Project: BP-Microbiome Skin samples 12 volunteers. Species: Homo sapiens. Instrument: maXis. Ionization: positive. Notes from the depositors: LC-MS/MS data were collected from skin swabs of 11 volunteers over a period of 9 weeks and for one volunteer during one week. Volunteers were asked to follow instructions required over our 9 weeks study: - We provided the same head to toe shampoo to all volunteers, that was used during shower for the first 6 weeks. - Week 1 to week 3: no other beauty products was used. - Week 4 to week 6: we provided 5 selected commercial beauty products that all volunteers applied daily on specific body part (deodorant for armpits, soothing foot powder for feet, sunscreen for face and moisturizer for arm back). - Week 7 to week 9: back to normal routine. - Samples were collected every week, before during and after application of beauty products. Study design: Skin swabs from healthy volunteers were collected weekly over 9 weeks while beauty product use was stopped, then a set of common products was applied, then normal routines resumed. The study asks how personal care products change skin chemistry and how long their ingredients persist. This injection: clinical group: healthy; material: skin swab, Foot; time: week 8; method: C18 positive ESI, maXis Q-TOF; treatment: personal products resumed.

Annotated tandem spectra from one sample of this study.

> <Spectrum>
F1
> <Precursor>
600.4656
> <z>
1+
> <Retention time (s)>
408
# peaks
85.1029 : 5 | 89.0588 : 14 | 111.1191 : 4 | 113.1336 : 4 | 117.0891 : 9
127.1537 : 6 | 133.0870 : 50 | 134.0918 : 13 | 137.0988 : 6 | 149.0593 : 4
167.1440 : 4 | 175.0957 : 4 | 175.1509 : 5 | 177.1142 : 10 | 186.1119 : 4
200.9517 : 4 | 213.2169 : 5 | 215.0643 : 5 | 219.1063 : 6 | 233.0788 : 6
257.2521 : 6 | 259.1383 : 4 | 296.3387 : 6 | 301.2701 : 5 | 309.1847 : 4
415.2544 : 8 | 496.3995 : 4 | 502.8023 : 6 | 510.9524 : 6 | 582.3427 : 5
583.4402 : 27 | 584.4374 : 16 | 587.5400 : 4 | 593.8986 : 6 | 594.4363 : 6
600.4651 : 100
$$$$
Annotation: Ion formula C30H66NO10+; adduct and structure open. Class: Organooxygen compounds. Confidence 1.00.
Peak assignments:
- 89.0588 C4H9O2+
- 113.1336 C8H17+
- 133.0870 C6H13O3+
- 149.0593 C9H9O2+
- 167.1440 C11H19O+
- 175.0957 C8H15O4+
- 186.1119 C9H16NO3+
- 415.2544 C18H39O10+
- 496.3995 C29H54NO5+
- 583.4402 C30H63O10+
- 584.4374 C29H62NO10+
- 600.4651 C30H66NO10+ precursor

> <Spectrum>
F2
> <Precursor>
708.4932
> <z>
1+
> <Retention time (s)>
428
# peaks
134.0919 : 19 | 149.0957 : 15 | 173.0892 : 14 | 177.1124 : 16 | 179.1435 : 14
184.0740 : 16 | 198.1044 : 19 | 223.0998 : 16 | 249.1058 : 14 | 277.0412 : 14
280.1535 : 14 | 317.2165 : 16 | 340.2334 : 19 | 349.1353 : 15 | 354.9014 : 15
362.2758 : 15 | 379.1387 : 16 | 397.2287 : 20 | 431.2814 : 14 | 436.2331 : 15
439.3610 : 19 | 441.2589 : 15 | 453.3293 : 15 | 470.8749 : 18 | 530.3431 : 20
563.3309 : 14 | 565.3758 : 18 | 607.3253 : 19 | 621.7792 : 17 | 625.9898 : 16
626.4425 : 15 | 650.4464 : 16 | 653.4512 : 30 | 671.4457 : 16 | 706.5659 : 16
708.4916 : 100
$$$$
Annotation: Lipid: PC O-32:6 (C40H70NO7P, [M+H]+).
Peak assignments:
- 149.0957 C10H13O+
- 179.1435 C12H19O+
- 280.1535 C15H22NO4+
- 453.3293 C23H50O6P+
- 653.4512 C37H66O7P+
- 708.4916 C40H71NO7P+ precursor

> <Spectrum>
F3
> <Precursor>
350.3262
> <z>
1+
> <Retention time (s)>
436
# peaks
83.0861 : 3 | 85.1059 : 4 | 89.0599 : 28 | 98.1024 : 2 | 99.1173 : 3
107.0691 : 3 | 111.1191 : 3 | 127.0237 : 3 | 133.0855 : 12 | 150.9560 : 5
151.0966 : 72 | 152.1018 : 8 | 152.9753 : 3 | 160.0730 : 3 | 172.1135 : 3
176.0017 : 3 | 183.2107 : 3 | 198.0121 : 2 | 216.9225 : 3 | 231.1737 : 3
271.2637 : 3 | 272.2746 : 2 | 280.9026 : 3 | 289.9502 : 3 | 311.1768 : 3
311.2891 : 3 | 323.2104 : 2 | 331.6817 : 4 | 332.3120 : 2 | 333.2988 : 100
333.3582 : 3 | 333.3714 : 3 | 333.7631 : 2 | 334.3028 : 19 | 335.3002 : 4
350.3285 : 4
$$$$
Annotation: Likely formula C19H40O4 ([M+NH4]+, ion C19H44NO4+). Class: Organooxygen compounds. Confidence 0.93.
Candidates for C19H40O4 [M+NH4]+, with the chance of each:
- 2-[2-(2-tridecoxyethoxy)ethoxy]ethanol, CCCCCCCCCCCCCOCCOCCOCCO (0.50)
- something else (0.50)
Peak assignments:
- 151.0966 C6H15O4+
- 333.2988 C19H41O4+
- 350.3285 C19H44NO4+ precursor

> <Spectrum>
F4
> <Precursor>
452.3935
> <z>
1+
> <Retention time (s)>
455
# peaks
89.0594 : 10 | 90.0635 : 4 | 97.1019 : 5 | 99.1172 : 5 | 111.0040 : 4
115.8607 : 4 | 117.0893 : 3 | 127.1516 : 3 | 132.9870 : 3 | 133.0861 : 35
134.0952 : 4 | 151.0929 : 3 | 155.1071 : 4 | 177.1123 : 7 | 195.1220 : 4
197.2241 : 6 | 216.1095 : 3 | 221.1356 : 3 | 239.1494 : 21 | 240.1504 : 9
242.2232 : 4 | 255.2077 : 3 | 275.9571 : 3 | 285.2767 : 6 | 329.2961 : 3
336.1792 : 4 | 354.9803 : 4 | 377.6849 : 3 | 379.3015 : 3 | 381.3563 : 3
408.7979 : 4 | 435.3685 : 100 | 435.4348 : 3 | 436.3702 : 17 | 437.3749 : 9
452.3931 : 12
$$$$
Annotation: Likely formula C24H50O6 ([M+NH4]+, ion C24H54NO6+). Class: Organooxygen compounds. Confidence 0.95.
Candidates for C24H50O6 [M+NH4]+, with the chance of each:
- CCCCCCCCCCCCCCOCCOCCOCCOCCOCCO (0.52)
- something else (0.48)
Peak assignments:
- 97.1019 C7H13+
- 99.1172 C7H15+
- 155.1071 C9H15O2+
- 239.1494 C10H23O6+
- 435.3685 C24H51O6+
- 452.3931 C24H54NO6+ precursor
